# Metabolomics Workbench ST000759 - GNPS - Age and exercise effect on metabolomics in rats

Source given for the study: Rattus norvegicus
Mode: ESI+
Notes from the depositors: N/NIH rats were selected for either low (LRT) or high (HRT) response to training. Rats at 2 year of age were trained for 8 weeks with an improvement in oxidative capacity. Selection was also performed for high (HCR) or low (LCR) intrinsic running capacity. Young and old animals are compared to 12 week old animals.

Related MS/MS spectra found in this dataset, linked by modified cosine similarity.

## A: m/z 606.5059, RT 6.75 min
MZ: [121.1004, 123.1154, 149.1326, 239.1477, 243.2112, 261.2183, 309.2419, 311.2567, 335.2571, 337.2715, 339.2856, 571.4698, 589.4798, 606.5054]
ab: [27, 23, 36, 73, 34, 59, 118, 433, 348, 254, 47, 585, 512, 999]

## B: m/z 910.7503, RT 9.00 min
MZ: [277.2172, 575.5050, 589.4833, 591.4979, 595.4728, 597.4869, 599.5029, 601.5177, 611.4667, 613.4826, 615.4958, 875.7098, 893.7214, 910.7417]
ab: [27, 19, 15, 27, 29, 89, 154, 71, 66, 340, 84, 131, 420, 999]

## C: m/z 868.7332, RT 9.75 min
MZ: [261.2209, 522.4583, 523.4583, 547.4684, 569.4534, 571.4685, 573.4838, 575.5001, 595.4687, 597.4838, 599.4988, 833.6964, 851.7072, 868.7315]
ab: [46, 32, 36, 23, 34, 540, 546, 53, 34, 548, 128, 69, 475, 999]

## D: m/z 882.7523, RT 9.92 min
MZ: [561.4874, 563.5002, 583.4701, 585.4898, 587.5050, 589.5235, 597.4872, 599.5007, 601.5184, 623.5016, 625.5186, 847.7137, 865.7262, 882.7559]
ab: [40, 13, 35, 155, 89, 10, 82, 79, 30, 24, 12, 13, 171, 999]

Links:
C to D: +14.0191, +CH2
A to C: +262.2273, +C18H30O
D to B: +27.9980, +CO

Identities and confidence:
C: [M+NH4]+ of TG 52:6, C55H94O6 (rule-based lipid annotation).
D: Ion C56H100NO6+, likely [M+NH4]+ of C56H96O6; structure open. Likely class: Glycerolipids.
A: [M+NH4]+ of DG 34:4, C37H64O5 (rule-based lipid annotation).
B: Ion C57H100NO7+; neutral C57H96O7, RDBE 10; structure open.
